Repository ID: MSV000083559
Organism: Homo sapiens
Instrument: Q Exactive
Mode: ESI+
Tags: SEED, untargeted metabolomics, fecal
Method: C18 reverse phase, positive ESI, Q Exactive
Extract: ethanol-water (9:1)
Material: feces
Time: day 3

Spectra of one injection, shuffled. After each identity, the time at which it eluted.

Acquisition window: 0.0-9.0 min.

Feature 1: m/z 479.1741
strong (>30%): 85.0286 [C4H5O2+] 107.0493 [C7H7O+] 149.0964 [C10H13O+] 185.0810 [C9H13O4+] 209.0811 [C11H13O4+]
medium (5-30%): 97.0286 [C5H5O2+] 115.0391 [C5H7O3+] 194.0575 [C10H10O4+•] 197.0809 [C10H13O4+] 227.0916 [C11H15O5+]
[M+H]+ of C20H30O13. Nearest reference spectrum Kelampayoside A, COc1cc(OC2OC(COC3OCC(O)(CO)C3O)C(O)C(O)C2O)cc(OC)c1OC; the fit is partial, so an isomer is as likely. tR 1.72 min.

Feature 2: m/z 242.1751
strong (>30%): 99.0441 [C5H7O2+] 133.1012 [C10H13+] 242.1751 [C13H24NO3+ (precursor)]
medium (5-30%): 71.0495 [C4H7O+] 107.0856 [C8H11+] 139.1118 [C9H15O+] 173.1326 191.1431 209.1537 224.1646 [C13H22NO2+ (H2O lost)]
Likely formula C13H23NO3 ([M+H]+, ion C13H24NO3+). tR 2.75 min.

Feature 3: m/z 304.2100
strong (>30%): 85.0286 [C4H5O2+] 89.0599 [C4H9O2+] 99.0442 [C5H7O2+] 125.0962 [C8H13O+] 133.0860 [C6H13O3+] 163.1121 [C11H15O+] 249.1851 251.1281 304.2125 [C15H30NO5+ (precursor)]
medium (5-30%): 241.1436 [C13H21O4+ (C2H9NO lost)]
acylcarnitine; CAR 8:0;O; C15H29NO5; [M+H]+. tR 2.10 min.

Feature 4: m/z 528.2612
strong (>30%): 76.0396 [C2H6NO2+] 159.1169 [C12H15+] 209.1326 [C16H17+] 227.1435 [C16H19O+] 319.2419 [C24H31+] 337.2524 [C24H33O+] 412.2847 [C23H40O6+•]
medium (5-30%): 121.1012 [C9H13+] 199.1481 [C15H19+] 413.2882
Composition C26H42NO8S+; not identified further. Class: Steroids and steroid derivatives. tR 2.78 min.

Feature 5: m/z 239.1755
strong (>30%): 89.0599 239.1756 [C13H23N2O2+ (precursor)]
medium (5-30%): 99.0442 [C5H7O2+] 105.0337 [C7H5O+] 111.0806 [C7H11O+] 114.0663 133.0861 163.0757 195.1226 221.1656 [C13H21N2O+ (H2O lost)]
Composition C13H23N2O2+; not identified further. tR 2.01 min.

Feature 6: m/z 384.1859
strong (>30%): 85.0286 [C4H5O2+] 103.0391 [C4H7O3+] 127.0391 [C6H7O3+] 145.0497 [C6H9O4+] 163.0604 [C6H11O5+]
medium (5-30%): 89.0599 [C4H9O2+] 99.0442 [C5H7O2+] 109.0286 [C6H5O2+] 167.0704 [C9H11O3+] 249.1121 [C14H17O4+]
Likely formula C15H26O10 ([M+NH4]+, ion C15H30NO10+). tR 1.69 min.
Ranked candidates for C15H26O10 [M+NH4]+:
- CC(C)OC1OC(COC(=O)CC(C)(O)CC(=O)O)C(O)C(O)C1O 0.22
- CC(C)OC1OC(CO)C(OC(=O)CC(C)(O)CC(=O)O)C(O)C1O 0.13
- not listed 0.65

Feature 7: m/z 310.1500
strong (>30%): 73.0287 [C3H5O2+] 81.0701 [C6H9+] 89.0599 [C4H9O2+] 99.0806 [C6H11O+] 141.0182 [C6H5O4+]
medium (5-30%): 85.0284 [C4H5O2+] 133.0859 [C6H13O3+] 159.0290 [C6H7O5+] 275.1121 [C12H19O7+ (H2O + NH3 lost)] 283.1738
Likely formula C12H20O8 ([M+NH4]+, ion C12H24NO8+). tR 1.08 min.
Ranked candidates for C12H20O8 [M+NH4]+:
- O=C(O)C1OC(OC2CCCCC2O)C(O)C(O)C1O 0.10
- O=C(O)C1OC(OC2CCC(O)CC2)C(O)C(O)C1O (in silico) 0.04
- not listed 0.86
